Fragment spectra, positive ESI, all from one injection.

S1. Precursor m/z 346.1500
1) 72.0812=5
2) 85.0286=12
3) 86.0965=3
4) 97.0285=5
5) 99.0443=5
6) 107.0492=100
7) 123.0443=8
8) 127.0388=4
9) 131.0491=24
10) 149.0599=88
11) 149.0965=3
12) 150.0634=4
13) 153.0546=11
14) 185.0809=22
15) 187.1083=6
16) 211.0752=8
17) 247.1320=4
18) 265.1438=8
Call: Ion C15H24NO8+, likely [M+NH4]+ of C15H20O8; structure open. Observed at 1.9 min.
Fragment ions: 211.0752 C14H11O2+ | 185.0809 C9H13O4+ | 153.0546 C8H9O3+ | 149.0599 C9H9O2+ | 131.0491 C9H7O+ | 127.0388 C6H7O3+ | 123.0443 C7H7O2+ | 107.0492 C7H7O+ | 99.0443 C5H7O2+ | 97.0285 C5H5O2+ | 85.0286 C4H5O2+

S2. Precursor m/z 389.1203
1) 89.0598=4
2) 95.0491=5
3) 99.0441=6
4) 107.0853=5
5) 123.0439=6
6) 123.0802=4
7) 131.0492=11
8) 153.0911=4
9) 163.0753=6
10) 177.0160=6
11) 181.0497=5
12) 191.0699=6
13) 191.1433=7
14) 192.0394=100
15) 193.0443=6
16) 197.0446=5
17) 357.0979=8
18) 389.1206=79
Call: Ion C18H22NaO8+, likely [M+Na]+ of C18H22O8; structure open. Observed at 2.4 min.
Fragment ions: 389.1206 C18H22NaO8+ precursor | 197.0446 C9H9O5+ | 192.0394 C8H9NaO4+• | 191.1433 C13H19O+ | 191.0699 C11H11O3+ | 181.0497 C9H9O4+ | 177.0160 C7H6NaO4+ | 163.0753 C10H11O2+ | 153.0911 C9H13O2+ | 131.0492 C9H7O+ | 123.0439 C7H7O2+ | 107.0853 C8H11+ | 99.0441 C5H7O2+ | 95.0491 C6H7O+

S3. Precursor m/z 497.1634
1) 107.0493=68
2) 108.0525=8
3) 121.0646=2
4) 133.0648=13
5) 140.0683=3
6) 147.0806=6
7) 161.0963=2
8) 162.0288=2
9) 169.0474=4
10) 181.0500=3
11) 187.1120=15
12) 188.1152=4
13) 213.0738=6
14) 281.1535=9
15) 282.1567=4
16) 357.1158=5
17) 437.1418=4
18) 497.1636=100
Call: Ion C21H30NaO12+, likely [M+Na]+ of C21H30O12; structure open. Observed at 2.8 min.
Fragment ions: 497.1636 C21H30NaO12+ precursor | 437.1418 C19H26NaO10+ | 357.1158 C14H22NaO9+ | 281.1535 C19H21O2+ | 213.0738 C8H14NaO5+ | 187.1120 C13H15O+ | 181.0500 C9H9O4+ | 169.0474 C6H10NaO4+ | 147.0806 C10H11O+ | 133.0648 C9H9O+ | 107.0493 C7H7O+

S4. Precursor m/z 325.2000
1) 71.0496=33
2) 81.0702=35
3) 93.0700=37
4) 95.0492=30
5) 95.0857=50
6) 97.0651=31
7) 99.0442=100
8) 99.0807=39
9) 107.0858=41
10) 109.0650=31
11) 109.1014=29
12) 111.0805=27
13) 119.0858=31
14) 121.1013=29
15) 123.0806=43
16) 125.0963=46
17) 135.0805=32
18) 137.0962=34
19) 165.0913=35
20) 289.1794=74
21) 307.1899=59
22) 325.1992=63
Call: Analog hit: FA 18:3;O2 | [M+H-H2O]+ | delta +31.9898 | +O2. 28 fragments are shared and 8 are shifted. That gives C18H29O5+. The scaffold is a hypothesis. Observed at 3.9 min.
Fragment ions: 325.1992 C18H29O5+ precursor | 307.1899 C18H27O4+ | 165.0913 C10H13O2+ | 137.0962 C9H13O+ | 135.0805 C9H11O+ | 119.0858 C9H11+ | 111.0805 C7H11O+ | 109.1014 C8H13+ | 109.0650 C7H9O+ | 107.0858 C8H11+ | 99.0807 C6H11O+ | 99.0442 C5H7O2+ | 97.0651 C6H9O+ | 95.0857 C7H11+ | 95.0492 C6H7O+ | 93.0700 C7H9+ | 81.0702 C6H9+

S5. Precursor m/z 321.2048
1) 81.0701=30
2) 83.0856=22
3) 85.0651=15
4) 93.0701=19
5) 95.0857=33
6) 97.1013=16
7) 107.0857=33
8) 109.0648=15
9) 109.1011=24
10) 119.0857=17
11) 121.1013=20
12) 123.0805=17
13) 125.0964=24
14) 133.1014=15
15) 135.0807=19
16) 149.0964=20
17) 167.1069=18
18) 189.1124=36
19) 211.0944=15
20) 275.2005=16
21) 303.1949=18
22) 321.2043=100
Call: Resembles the [M+H-2H2O]+ spectrum of FA 18:2;O3 (m/z 293.2111); the precursor differs by +CO. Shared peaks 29, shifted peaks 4. That gives C19H29O4+. The link is tentative. Observed at 4.4 min.
Fragment ions: 321.2043 C19H29O4+ precursor | 303.1949 C19H27O3+ | 275.2005 C18H27O2+ | 189.1124 C9H17O4+ | 149.0964 C10H13O+ | 135.0807 C9H11O+ | 119.0857 C9H11+ | 109.1011 C8H13+ | 109.0648 C7H9O+ | 107.0857 C8H11+ | 97.1013 C7H13+ | 95.0857 C7H11+ | 93.0701 C7H9+ | 83.0856 C6H11+ | 81.0701 C6H9+

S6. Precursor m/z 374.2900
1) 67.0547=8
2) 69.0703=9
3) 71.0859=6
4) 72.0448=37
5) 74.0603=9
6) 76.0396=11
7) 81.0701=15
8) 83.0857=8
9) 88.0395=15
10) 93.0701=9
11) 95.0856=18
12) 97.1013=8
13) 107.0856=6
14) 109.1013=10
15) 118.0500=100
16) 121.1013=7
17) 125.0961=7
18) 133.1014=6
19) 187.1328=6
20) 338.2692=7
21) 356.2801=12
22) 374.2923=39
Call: Ion C20H40NO5+, likely [M+H]+ of C20H39NO5; structure open. Observed at 4.8 min.
Fragment ions: 374.2923 C20H40NO5+ precursor | 356.2801 C20H38NO4+ | 338.2692 C20H36NO3+ | 187.1328 C10H19O3+ | 118.0500 C4H8NO3+ | 109.1013 C8H13+ | 107.0856 C8H11+ | 97.1013 C7H13+ | 95.0856 C7H11+ | 93.0701 C7H9+ | 88.0395 C3H6NO2+ | 83.0857 C6H11+ | 81.0701 C6H9+ | 76.0396 C2H6NO2+ | 74.0603 C3H8NO+ | 72.0448 C3H6NO+ | 71.0859 C5H11+ | 69.0703 C5H9+ | 67.0547 C5H7+

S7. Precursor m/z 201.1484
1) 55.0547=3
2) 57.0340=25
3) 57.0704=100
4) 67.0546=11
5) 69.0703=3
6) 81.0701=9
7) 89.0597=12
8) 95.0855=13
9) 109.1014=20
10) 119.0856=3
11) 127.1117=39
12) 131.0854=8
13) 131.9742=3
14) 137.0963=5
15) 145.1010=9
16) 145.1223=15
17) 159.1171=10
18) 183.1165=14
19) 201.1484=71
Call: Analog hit: MG 12:0 | [M+H-H2O]+ | delta -56.0626 | -C4H8. 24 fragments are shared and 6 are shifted. That gives C11H21O3+. Treat the relationship as a lead only. Observed at 5.0 min.
Fragment ions: 201.1484 C11H21O3+ precursor | 145.1223 C8H17O2+ | 127.1117 C8H15O+ | 119.0856 C9H11+ | 109.1014 C8H13+ | 95.0855 C7H11+ | 81.0701 C6H9+ | 69.0703 C5H9+ | 67.0546 C5H7+ | 57.0704 C4H9+ | 57.0340 C3H5O+ | 55.0547 C4H7+

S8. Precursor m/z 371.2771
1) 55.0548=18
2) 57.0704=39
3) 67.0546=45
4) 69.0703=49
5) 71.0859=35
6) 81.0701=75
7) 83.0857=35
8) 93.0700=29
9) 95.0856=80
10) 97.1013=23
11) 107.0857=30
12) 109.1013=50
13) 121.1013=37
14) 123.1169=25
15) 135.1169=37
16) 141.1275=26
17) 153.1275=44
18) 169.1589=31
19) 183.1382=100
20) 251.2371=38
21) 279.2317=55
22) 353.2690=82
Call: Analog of MG 18:1; mass difference +13.9793, +O -H2. (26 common, 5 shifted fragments) So [M+H]+ of C21H38O5. The formula is firmer than the structure. Observed at 5.2 min.
Fragment ions: 353.2690 C21H37O4+ | 279.2317 C18H31O2+ | 153.1275 C10H17O+ | 135.1169 C10H15+ | 123.1169 C9H15+ | 109.1013 C8H13+ | 107.0857 C8H11+ | 97.1013 C7H13+ | 95.0856 C7H11+ | 93.0700 C7H9+ | 83.0857 C6H11+ | 81.0701 C6H9+ | 71.0859 C5H11+ | 69.0703 C5H9+ | 67.0546 C5H7+ | 57.0704 C4H9+ | 55.0548 C4H7+

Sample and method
Organism or sample type: Homo sapiens
Instrument: Q Exactive
Sample metadata: clinical group: healthy; extract: ethanol-water (9:1); material: nasal cavity; method: C18 positive ESI, Q Exactive
Title: Amerindians UrbanizationGradient
Accession: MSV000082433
